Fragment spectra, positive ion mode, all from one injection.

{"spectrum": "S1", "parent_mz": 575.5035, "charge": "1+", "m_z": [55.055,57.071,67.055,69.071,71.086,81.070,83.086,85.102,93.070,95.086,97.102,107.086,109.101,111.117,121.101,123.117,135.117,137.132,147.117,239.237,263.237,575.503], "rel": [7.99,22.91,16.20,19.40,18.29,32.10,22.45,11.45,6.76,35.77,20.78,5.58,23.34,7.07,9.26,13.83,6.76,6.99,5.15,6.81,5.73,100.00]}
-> Likely formula C37H68O5 ([M+H-H2O]+, ion C37H67O4+). Class: Glycerolipids. It comes off at 7.5 min.
Fragment ions: 575.503: C37H67O4+ (precursor) | 263.237: C18H31O+ | 239.237: C16H31O+ | 147.117: C11H15+ | 137.132: C10H17+ | 135.117: C10H15+ | 123.117: C9H15+ | 121.101: C9H13+ | 111.117: C8H15+ | 109.101: C8H13+ | 107.086: C8H11+ | 97.102: C7H13+ | 95.086: C7H11+ | 93.070: C7H9+ | 85.102: C6H13+ | 83.086: C6H11+ | 81.070: C6H9+ | 71.086: C5H11+ | 69.071: C5H9+ | 67.055: C5H7+ | 57.071: C4H9+ | 55.055: C4H7+

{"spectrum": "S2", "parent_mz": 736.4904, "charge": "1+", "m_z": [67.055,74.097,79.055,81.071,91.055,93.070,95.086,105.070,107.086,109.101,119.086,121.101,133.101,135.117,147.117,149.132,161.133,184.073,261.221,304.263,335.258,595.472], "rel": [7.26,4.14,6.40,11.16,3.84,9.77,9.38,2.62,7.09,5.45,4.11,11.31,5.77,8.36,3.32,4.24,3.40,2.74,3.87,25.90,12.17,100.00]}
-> Lipid: PE 36:6 (C41H70NO8P, [M+H]+). Sum composition; the individual chains are not resolved. It comes off at 7.5 min.
Fragment ions: 595.472: C39H63O4+ | 335.258: C21H35O3+ | 304.263: C20H34NO+ | 149.132: C11H17+ | 135.117: C10H15+ | 133.101: C10H13+ | 121.101: C9H13+ | 119.086: C9H11+ | 109.101: C8H13+ | 107.086: C8H11+ | 95.086: C7H11+ | 93.070: C7H9+ | 81.071: C6H9+ | 79.055: C6H7+ | 74.097: C4H12N+ | 67.055: C5H7+

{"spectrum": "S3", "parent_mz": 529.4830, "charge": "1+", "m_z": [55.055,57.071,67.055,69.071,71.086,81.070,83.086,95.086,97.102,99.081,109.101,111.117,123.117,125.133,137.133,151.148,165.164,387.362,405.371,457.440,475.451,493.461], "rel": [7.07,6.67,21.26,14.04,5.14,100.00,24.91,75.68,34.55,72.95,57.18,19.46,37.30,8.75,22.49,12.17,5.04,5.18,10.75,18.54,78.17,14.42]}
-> Likely formula C32H64O5 ([M+H]+, ion C32H65O5+). It comes off at 7.5 min.
Chance of each structure for C32H64O5 [M+H]+: 2-[2,2,3,3-tetrakis(2-hydroxyethyl)cyclodocosyl]ethanol, OCCC1CCCCCCCCCCCCCCCCCCCC(CCO)(CCO)C1(CCO)CCO, p=0.11 | cyclodotriacontane-1,1,2,2,3-pentol, OC1CCCCCCCCCCCCCCCCCCCCCCCCCCCCCC(O)(O)C1(O)O, p=0.07 | none of these, p=0.82
Fragment ions: 493.461: C32H61O3+ | 475.451: C32H59O2+ | 457.440: C32H57O+ | 165.164: C12H21+ | 151.148: C11H19+ | 137.133: C10H17+ | 125.133: C9H17+ | 123.117: C9H15+ | 111.117: C8H15+ | 109.101: C8H13+ | 99.081: C6H11O+ | 97.102: C7H13+ | 95.086: C7H11+ | 83.086: C6H11+ | 81.070: C6H9+ | 71.086: C5H11+ | 69.071: C5H9+ | 67.055: C5H7+ | 57.071: C4H9+ | 55.055: C4H7+

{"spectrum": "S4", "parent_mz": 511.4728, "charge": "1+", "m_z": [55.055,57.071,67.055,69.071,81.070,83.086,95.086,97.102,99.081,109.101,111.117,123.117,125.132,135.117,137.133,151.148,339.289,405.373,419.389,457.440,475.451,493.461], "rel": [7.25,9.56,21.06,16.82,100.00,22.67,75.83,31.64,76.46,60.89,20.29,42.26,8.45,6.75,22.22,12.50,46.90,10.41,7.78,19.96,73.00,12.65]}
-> The ion is C32H63O4+. It comes off at 7.5 min.
Fragment ions: 493.461: C32H61O3+ | 475.451: C32H59O2+ | 457.440: C32H57O+ | 339.289: C21H39O3+ | 151.148: C11H19+ | 137.133: C10H17+ | 135.117: C10H15+ | 125.132: C9H17+ | 123.117: C9H15+ | 111.117: C8H15+ | 109.101: C8H13+ | 99.081: C6H11O+ | 97.102: C7H13+ | 95.086: C7H11+ | 83.086: C6H11+ | 81.070: C6H9+ | 69.071: C5H9+ | 67.055: C5H7+ | 57.071: C4H9+ | 55.055: C4H7+

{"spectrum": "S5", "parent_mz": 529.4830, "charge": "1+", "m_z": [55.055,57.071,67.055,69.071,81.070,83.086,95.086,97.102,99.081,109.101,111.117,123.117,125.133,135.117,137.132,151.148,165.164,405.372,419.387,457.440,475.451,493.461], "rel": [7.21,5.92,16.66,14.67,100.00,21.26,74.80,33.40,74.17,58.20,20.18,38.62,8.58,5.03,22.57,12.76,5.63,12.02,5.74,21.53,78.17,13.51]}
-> Likely formula C32H64O5 ([M+H]+, ion C32H65O5+). It comes off at 7.5 min.
Chance of each structure for C32H64O5 [M+H]+: 2-[2,2,3,3-tetrakis(2-hydroxyethyl)cyclodocosyl]ethanol, OCCC1CCCCCCCCCCCCCCCCCCCC(CCO)(CCO)C1(CCO)CCO, p=0.11 | cyclodotriacontane-1,1,2,2,3-pentol, OC1CCCCCCCCCCCCCCCCCCCCCCCCCCCCCC(O)(O)C1(O)O, p=0.07 | none of these, p=0.82
Fragment ions: 493.461: C32H61O3+ | 475.451: C32H59O2+ | 457.440: C32H57O+ | 165.164: C12H21+ | 151.148: C11H19+ | 137.132: C10H17+ | 135.117: C10H15+ | 125.133: C9H17+ | 123.117: C9H15+ | 111.117: C8H15+ | 109.101: C8H13+ | 99.081: C6H11O+ | 97.102: C7H13+ | 95.086: C7H11+ | 83.086: C6H11+ | 81.070: C6H9+ | 69.071: C5H9+ | 67.055: C5H7+ | 57.071: C4H9+ | 55.055: C4H7+

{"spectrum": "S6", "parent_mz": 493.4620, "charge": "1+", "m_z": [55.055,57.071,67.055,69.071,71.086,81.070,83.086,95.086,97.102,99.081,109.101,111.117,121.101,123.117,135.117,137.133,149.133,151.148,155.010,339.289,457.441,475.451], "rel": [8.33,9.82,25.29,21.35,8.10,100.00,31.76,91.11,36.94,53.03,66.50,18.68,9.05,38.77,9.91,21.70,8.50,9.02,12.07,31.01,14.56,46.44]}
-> Best ion formula, uncertain: C32H61O3+. It comes off at 7.5 min.
Fragment ions: 475.451: C32H59O2+ | 457.441: C32H57O+ | 339.289: C21H39O3+ | 151.148: C11H19+ | 149.133: C11H17+ | 137.133: C10H17+ | 135.117: C10H15+ | 123.117: C9H15+ | 121.101: C9H13+ | 111.117: C8H15+ | 109.101: C8H13+ | 99.081: C6H11O+ | 97.102: C7H13+ | 95.086: C7H11+ | 83.086: C6H11+ | 81.070: C6H9+ | 71.086: C5H11+ | 69.071: C5H9+ | 67.055: C5H7+ | 57.071: C4H9+ | 55.055: C4H7+

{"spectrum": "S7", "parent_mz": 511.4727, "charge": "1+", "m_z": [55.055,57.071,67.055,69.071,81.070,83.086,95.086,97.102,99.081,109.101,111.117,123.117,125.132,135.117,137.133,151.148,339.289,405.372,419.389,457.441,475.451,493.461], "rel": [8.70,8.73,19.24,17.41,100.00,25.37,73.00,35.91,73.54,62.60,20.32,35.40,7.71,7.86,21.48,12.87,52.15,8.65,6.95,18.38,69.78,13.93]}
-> The ion is C32H63O4+. It comes off at 7.5 min.
Fragment ions: 493.461: C32H61O3+ | 475.451: C32H59O2+ | 457.441: C32H57O+ | 339.289: C21H39O3+ | 151.148: C11H19+ | 137.133: C10H17+ | 135.117: C10H15+ | 125.132: C9H17+ | 123.117: C9H15+ | 111.117: C8H15+ | 109.101: C8H13+ | 99.081: C6H11O+ | 97.102: C7H13+ | 95.086: C7H11+ | 83.086: C6H11+ | 81.070: C6H9+ | 69.071: C5H9+ | 67.055: C5H7+ | 57.071: C4H9+ | 55.055: C4H7+

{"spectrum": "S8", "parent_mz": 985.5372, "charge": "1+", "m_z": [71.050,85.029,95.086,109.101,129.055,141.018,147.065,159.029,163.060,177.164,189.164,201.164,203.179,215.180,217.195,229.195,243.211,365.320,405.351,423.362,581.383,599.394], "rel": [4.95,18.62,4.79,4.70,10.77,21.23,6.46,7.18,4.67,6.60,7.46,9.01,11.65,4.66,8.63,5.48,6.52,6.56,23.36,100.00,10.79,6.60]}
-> Likely formula C50H80O19 ([M+H]+, ion C50H81O19+). It comes off at 7.5 min.
Fragment ions: 599.394: C36H55O7+ | 581.383: C36H53O6+ | 423.362: C30H47O+ | 405.351: C30H45+ | 365.320: C27H41+ | 243.211: C18H27+ | 229.195: C17H25+ | 217.195: C16H25+ | 215.180: C16H23+ | 203.179: C15H23+ | 201.164: C15H21+ | 189.164: C14H21+ | 177.164: C13H21+ | 163.060: C6H11O5+ | 159.029: C6H7O5+ | 147.065: C6H11O4+ | 141.018: C6H5O4+ | 129.055: C6H9O3+ | 109.101: C8H13+ | 95.086: C7H11+ | 85.029: C4H5O2+ | 71.050: C4H7O+

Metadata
Organism or sample type: Apios americana
Mass spectrometer: Orbitrap Fusion
Study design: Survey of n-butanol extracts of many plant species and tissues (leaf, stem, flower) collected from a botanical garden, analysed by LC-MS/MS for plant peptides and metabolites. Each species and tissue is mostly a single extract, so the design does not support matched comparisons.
Setting: botanical garden, adult live plants
Title: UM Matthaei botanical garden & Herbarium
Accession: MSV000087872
